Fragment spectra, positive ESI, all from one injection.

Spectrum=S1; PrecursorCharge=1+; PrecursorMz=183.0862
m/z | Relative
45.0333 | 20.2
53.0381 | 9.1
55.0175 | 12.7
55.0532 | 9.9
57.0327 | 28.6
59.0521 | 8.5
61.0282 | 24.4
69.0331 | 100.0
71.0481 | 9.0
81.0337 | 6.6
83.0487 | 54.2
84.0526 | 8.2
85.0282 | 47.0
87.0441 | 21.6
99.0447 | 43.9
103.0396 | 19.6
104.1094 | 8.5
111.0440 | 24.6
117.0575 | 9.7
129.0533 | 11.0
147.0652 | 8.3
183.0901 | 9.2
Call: C6H14O6, [M+H]+: Mannitol or an isomer (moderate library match). OCC(O)C(O)C(O)C(O)CO. (Organic oxygen compounds > Organooxygen compounds). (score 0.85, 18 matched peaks). tR 0.8 min.
Fragment ions: 53.0381 C4H5+; 55.0175 C3H3O+; 55.0532 C4H7+; 57.0327 C3H5O+; 61.0282 C2H5O2+; 69.0331 C4H5O+; 81.0337 C5H5O+; 83.0487 C5H7O+; 85.0282 C4H5O2+ (loss of C2H10O4); 87.0441 C4H7O2+ (loss of C2H8O4); 99.0447 C5H7O2+ (loss of CH8O4); 103.0396 C4H7O3+ (loss of C2H8O3); 111.0440 C6H7O2+ (loss of H8O4); 147.0652 C6H11O4+ (loss of 2 H2O)

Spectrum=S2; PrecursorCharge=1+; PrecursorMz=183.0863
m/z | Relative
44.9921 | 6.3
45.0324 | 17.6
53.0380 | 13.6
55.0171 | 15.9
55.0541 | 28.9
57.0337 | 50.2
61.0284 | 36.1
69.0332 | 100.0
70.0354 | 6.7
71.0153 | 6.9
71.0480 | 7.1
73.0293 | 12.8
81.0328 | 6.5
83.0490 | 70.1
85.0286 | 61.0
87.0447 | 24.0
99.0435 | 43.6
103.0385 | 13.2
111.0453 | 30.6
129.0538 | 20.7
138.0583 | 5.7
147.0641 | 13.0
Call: Likely formula C6H14O6 ([M+H]+, ion C6H15O6+). Estimated probability 0.99. tR 0.8 min.
Fragment ions: 53.0380 C4H5+; 55.0171 C3H3O+; 55.0541 C4H7+; 57.0337 C3H5O+; 61.0284 C2H5O2+; 69.0332 C4H5O+; 73.0293 C3H5O2+; 81.0328 C5H5O+; 83.0490 C5H7O+; 85.0286 C4H5O2+ (loss of C2H10O4); 87.0447 C4H7O2+ (loss of C2H8O4); 99.0435 C5H7O2+ (loss of CH8O4); 103.0385 C4H7O3+ (loss of C2H8O3); 129.0538 C6H9O3+ (loss of 3 H2O)
Ranked candidates for C6H14O6 [M+H]+: Mannitol, OCC(O)C(O)C(O)C(O)CO, p=0.23; 3-[(1S)-1,2-dihydroxyethoxy]butane-1,2,4-triol, OCC(O)OC(CO)C(O)CO, p=0.04; other, p=0.73

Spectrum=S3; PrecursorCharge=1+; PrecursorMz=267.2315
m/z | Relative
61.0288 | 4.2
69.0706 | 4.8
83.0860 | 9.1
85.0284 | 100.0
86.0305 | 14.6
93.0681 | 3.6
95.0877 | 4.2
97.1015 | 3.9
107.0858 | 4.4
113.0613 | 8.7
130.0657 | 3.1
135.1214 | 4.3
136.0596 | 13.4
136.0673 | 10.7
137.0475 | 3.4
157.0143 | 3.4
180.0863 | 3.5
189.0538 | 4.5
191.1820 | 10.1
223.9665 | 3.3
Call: Ion formula C17H31O2+; adduct and structure open. Estimated probability 0.94. tR 0.9 min.
Fragment ions: 61.0288 C2H5O2+; 69.0706 C5H9+; 83.0860 C6H11+; 85.0284 C4H5O2+; 107.0858 C8H11+
Ranked candidates for C17H30O2 [M+H]+: Hydroprene, CCOC(=O)C=C(C)C=CCC(C)CCCC(C)C, p=0.46; other, p=0.54

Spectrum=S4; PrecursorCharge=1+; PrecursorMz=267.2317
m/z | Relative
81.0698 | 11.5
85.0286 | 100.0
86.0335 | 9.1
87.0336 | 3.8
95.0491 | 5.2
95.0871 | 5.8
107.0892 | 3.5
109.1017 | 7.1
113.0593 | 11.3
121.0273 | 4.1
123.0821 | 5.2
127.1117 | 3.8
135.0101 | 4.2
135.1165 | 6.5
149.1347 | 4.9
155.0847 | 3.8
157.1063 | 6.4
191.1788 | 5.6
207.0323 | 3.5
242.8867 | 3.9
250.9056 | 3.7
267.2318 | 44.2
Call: Ion formula C17H31O2+; adduct and structure open. Estimated probability 0.95. tR 1.1 min.
Fragment ions: 81.0698 C6H9+; 85.0286 C4H5O2+; 95.0491 C6H7O+; 109.1017 C8H13+; 113.0593 C6H9O2+; 135.1165 C10H15+; 191.1788 C14H23+ (loss of C3H8O2); 267.2318 C17H31O2+ precursor
Ranked candidates for C17H30O2 [M+H]+: Hydroprene, CCOC(=O)C=C(C)C=CCC(C)CCCC(C)C, p=0.46; CC(=O)CC1C(C)(O)CCC2C(C)(C)CCCC21C, p=0.04; other, p=0.50

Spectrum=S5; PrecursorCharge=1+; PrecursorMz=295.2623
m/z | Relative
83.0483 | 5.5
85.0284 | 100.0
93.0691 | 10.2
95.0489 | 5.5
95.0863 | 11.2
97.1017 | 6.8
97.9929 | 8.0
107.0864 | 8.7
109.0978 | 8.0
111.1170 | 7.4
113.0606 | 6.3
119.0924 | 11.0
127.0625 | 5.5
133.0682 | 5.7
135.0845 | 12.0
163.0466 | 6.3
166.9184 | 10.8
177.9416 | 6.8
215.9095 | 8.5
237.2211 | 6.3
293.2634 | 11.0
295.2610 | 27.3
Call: Ion formula C19H35O2+; adduct and structure open. Estimated probability 0.97. tR 1.5 min.
Fragment ions: 83.0483 C5H7O+; 85.0284 C4H5O2+; 93.0691 C7H9+; 95.0489 C6H7O+; 95.0863 C7H11+; 97.1017 C7H13+; 107.0864 C8H11+; 111.1170 C8H15+; 113.0606 C6H9O2+; 237.2211 C16H29O+ (loss of C3H6O); 295.2610 C19H35O2+ precursor

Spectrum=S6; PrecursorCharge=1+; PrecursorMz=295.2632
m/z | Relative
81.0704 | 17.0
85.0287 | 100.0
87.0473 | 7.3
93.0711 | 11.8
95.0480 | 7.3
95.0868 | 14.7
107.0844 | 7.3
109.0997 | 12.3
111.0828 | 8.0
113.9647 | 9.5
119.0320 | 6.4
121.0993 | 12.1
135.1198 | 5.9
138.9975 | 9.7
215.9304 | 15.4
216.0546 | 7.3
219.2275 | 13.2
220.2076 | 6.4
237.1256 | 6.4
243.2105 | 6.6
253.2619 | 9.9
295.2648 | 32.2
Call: Ion formula C19H35O2+; adduct and structure open. Estimated probability 0.97. tR 1.7 min.
Fragment ions: 81.0704 C6H9+; 85.0287 C4H5O2+; 243.2105 C18H27+ (loss of CH8O2); 295.2648 C19H35O2+ precursor
Ranked candidates for C19H34O2 [M+H]+: 6-methyl-2-tridecyl-2,3-dihydropyran-4-one, CCCCCCCCCCCCCC1CC(=O)C=C(C)O1, p=0.19; 2-tetradecyl-2,3-dihydropyran-6-one, CCCCCCCCCCCCCCC1CC=CC(=O)O1, p=0.04; CC1(CO)CCC2C(C)(CCC3C(C)(C)CCCC32C)O1, p=0.04; other, p=0.73

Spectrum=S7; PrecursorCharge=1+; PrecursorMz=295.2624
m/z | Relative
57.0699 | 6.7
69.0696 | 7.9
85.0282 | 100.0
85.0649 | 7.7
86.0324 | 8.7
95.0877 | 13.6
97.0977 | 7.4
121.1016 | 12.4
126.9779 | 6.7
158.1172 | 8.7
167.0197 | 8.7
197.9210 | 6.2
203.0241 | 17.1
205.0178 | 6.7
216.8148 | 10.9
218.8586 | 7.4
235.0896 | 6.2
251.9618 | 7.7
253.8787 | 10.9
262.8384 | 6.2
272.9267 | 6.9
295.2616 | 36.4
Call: Ion formula C19H35O2+; adduct and structure open. Estimated probability 0.96. tR 2.4 min.
Fragment ions: 57.0699 C4H9+; 69.0696 C5H9+; 85.0282 C4H5O2+; 85.0649 C5H9O+; 121.1016 C9H13+; 295.2616 C19H35O2+ precursor
Ranked candidates for C19H34O2 [M+H]+: Sterculic acid, CCCCCCCCC1=C(CCCCCCCC(=O)O)C1, p=0.07; 6-methyl-2-tridecyl-2,3-dihydropyran-4-one, CCCCCCCCCCCCCC1CC(=O)C=C(C)O1, p=0.04; other, p=0.89

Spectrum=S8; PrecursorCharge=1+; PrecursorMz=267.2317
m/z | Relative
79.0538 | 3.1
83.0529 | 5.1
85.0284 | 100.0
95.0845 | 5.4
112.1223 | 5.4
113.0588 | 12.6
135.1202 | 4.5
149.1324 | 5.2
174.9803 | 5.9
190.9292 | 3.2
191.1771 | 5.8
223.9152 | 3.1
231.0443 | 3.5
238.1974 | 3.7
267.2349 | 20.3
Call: Ion formula C17H31O2+; adduct and structure open. Estimated probability 0.93. tR 2.7 min.
Fragment ions: 85.0284 C4H5O2+; 95.0845 C7H11+; 113.0588 C6H9O2+; 149.1324 C11H17+; 267.2349 C17H31O2+ precursor
Ranked candidates for C17H30O2 [M+H]+: Hydroprene, CCOC(=O)C=C(C)C=CCC(C)CCCC(C)C, p=0.15; prop-2-enyl (Z)-tetradec-9-enoate, C=CCOC(=O)CCCCCCCC=CCCCC, p=0.06; other, p=0.79

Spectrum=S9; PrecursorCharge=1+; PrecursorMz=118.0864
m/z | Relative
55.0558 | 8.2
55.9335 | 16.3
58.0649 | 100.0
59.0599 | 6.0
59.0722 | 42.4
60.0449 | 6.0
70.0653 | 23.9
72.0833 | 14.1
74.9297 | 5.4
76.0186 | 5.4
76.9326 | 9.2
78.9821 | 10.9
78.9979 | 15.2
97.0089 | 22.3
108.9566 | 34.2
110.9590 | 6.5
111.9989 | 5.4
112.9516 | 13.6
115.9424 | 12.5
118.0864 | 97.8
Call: Ion formula C5H12NO2+; adduct and structure open. Estimated probability 0.99. tR 3.6 min.
Fragment ions: 58.0649 C3H8N+ (loss of C2H4O2); 60.0449 C2H6NO+ (loss of C3H6O); 70.0653 C4H8N+ (loss of CH4O2); 118.0864 C5H12NO2+ precursor

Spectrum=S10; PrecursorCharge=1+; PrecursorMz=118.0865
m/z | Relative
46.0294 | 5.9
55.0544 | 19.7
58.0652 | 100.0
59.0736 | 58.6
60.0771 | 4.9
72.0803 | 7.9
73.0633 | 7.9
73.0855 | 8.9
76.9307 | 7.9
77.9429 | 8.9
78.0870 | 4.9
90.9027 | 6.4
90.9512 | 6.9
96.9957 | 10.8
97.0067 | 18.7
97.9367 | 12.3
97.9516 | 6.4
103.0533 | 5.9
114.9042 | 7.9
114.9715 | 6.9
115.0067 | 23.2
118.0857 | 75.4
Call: Ion formula C5H12NO2+; adduct and structure open. Estimated probability 0.99. tR 4.3 min.
Fragment ions: 46.0294 CH4NO+ (loss of C4H8O); 55.0544 C4H7+ (loss of CH5NO2); 58.0652 C3H8N+ (loss of C2H4O2); 72.0803 C4H10N+ (loss of CH2O2); 118.0857 C5H12NO2+ precursor

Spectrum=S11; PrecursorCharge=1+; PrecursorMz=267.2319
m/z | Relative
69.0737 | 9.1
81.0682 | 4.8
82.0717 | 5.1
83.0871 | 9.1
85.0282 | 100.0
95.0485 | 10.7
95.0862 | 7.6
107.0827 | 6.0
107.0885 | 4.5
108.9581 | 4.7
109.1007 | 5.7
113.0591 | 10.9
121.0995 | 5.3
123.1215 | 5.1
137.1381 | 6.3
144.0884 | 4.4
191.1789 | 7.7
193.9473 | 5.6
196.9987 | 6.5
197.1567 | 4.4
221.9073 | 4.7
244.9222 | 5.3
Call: Ion formula C17H31O2+; adduct and structure open. Estimated probability 0.96. tR 4.5 min.
Fragment ions: 85.0282 C4H5O2+; 95.0485 C6H7O+; 95.0862 C7H11+; 109.1007 C8H13+; 113.0591 C6H9O2+; 191.1789 C14H23+ (loss of C3H8O2)
Ranked candidates for C17H30O2 [M+H]+: Hydroprene, CCOC(=O)C=C(C)C=CCC(C)CCCC(C)C, p=0.32; CC(=O)CC1C(C)(O)CCC2C(C)(C)CCCC21C, p=0.11; COC1CC2C(C)(CCC3C(C)(C)CCCC32C)O1, p=0.10; other, p=0.47

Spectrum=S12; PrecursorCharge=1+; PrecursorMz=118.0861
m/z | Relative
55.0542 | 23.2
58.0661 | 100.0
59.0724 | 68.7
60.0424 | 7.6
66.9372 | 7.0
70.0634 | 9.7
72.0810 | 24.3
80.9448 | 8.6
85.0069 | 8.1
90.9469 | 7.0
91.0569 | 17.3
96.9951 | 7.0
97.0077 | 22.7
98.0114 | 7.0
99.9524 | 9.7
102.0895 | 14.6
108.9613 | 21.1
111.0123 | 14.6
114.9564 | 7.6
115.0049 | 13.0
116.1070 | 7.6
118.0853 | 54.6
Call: Ion formula C5H12NO2+; adduct and structure open. Likely class: Carboxylic acids and derivatives. Estimated probability 1.00. tR 4.6 min.
Fragment ions: 55.0542 C4H7+ (loss of CH5NO2); 58.0661 C3H8N+ (loss of C2H4O2); 72.0810 C4H10N+ (loss of CH2O2); 118.0853 C5H12NO2+ precursor

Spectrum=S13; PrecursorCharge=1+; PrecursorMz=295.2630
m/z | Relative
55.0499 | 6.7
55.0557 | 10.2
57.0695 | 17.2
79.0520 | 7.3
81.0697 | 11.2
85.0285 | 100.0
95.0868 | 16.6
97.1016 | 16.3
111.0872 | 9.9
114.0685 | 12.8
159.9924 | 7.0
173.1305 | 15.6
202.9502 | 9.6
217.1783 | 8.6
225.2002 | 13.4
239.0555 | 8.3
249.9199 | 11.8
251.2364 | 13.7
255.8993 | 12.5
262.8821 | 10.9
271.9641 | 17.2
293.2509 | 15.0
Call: Ion formula C19H35O2+; adduct and structure open. Estimated probability 0.96. tR 4.9 min.
Fragment ions: 57.0695 C4H9+; 81.0697 C6H9+; 85.0285 C4H5O2+; 97.1016 C7H13+; 251.2364 C17H31O+ (loss of C2H4O)
Ranked candidates for C19H34O2 [M+H]+: 6-methyl-2-tridecyl-2,3-dihydropyran-4-one, CCCCCCCCCCCCCC1CC(=O)C=C(C)O1, p=0.08; other, p=0.92

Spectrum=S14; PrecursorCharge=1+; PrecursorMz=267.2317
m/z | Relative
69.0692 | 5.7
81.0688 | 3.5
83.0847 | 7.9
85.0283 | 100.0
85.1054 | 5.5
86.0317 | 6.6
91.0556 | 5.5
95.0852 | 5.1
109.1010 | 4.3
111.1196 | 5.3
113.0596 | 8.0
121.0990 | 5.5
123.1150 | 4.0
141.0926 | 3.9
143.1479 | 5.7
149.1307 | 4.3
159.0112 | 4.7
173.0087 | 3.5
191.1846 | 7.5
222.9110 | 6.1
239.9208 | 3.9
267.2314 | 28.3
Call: Ion formula C17H31O2+; adduct and structure open. Estimated probability 0.99. tR 5.1 min.
Fragment ions: 69.0692 C5H9+; 83.0847 C6H11+; 85.0283 C4H5O2+; 95.0852 C7H11+; 109.1010 C8H13+; 113.0596 C6H9O2+; 267.2314 C17H31O2+ precursor
Ranked candidates for C17H30O2 [M+H]+: Hydroprene, CCOC(=O)C=C(C)C=CCC(C)CCCC(C)C, p=0.32; COC1CC2C(C)(CCC3C(C)(C)CCCC32C)O1, p=0.06; other, p=0.62

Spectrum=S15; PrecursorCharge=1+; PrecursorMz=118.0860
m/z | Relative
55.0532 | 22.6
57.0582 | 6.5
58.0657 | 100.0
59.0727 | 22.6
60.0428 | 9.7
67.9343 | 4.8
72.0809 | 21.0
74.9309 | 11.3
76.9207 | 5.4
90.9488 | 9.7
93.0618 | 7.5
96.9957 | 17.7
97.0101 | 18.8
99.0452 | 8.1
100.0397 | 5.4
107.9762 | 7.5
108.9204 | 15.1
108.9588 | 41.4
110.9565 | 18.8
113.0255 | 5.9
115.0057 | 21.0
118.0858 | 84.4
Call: Ion formula C5H12NO2+; adduct and structure open. Likely class: Carboxylic acids and derivatives. Estimated probability 1.00. tR 5.2 min.
Fragment ions: 55.0532 C4H7+ (loss of CH5NO2); 58.0657 C3H8N+ (loss of C2H4O2); 72.0809 C4H10N+ (loss of CH2O2); 118.0858 C5H12NO2+ precursor

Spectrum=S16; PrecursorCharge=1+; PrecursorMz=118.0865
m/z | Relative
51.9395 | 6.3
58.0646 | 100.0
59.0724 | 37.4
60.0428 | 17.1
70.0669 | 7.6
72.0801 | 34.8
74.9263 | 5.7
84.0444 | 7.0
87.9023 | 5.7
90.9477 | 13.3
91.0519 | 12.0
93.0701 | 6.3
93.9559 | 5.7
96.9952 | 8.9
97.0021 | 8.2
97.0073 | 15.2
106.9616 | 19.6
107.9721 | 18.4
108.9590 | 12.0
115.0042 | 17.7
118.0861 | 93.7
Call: Ion formula C5H12NO2+; adduct and structure open. Estimated probability 0.95. tR 5.4 min.
Fragment ions: 58.0646 C3H8N+ (loss of C2H4O2); 72.0801 C4H10N+ (loss of CH2O2); 84.0444 C4H6NO+ (loss of CH6O); 118.0861 C5H12NO2+ precursor

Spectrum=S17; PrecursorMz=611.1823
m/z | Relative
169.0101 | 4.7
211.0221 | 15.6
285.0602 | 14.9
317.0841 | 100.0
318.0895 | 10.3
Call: Unassigned. tR 5.6 min.

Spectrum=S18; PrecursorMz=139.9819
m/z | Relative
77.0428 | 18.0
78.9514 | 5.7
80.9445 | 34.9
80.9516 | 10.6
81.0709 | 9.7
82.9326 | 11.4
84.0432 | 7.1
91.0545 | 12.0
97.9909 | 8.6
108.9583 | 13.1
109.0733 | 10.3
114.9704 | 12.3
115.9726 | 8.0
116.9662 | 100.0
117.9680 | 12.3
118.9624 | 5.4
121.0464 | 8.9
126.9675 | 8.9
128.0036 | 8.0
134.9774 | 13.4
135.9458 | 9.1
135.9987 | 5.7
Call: Unassigned. tR 5.8 min.

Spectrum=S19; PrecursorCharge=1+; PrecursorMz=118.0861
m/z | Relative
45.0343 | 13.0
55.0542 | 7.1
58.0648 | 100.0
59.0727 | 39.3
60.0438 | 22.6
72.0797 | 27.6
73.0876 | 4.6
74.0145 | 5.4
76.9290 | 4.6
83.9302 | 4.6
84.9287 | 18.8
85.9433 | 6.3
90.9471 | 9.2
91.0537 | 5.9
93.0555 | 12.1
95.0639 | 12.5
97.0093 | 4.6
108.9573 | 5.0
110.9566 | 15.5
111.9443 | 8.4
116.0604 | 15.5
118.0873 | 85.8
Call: Ion formula C5H12NO2+; adduct and structure open. Likely class: Carboxylic acids and derivatives. Estimated probability 1.00. tR 5.9 min.
Fragment ions: 45.0343 C2H5O+ (loss of C3H7NO); 55.0542 C4H7+ (loss of CH5NO2); 58.0648 C3H8N+ (loss of C2H4O2); 60.0438 C2H6NO+ (loss of C3H6O); 118.0873 C5H12NO2+ precursor

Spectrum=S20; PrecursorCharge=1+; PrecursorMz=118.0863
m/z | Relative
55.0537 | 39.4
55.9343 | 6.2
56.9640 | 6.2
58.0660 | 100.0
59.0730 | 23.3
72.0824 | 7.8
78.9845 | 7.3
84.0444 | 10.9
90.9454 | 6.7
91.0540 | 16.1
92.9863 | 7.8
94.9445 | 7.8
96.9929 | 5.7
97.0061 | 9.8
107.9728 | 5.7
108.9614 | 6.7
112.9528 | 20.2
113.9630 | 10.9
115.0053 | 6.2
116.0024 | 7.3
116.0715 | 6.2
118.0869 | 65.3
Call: Ion formula C5H12NO2+; adduct and structure open. Likely class: Carboxylic acids and derivatives. Estimated probability 1.00. tR 6.0 min.
Fragment ions: 55.0537 C4H7+ (loss of CH5NO2); 58.0660 C3H8N+ (loss of C2H4O2); 84.0444 C4H6NO+ (loss of CH6O); 118.0869 C5H12NO2+ precursor

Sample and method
Organism: Dictyotales
MS platform: UHPLC-ESI-MS qTof
Study design: Metabolomic profiles of a worldwide collection of brown algae of the order Dictyotales were acquired to link chemistry to phylogeny and environment. Runs are individual algal specimens plus methanol blanks.
Preparation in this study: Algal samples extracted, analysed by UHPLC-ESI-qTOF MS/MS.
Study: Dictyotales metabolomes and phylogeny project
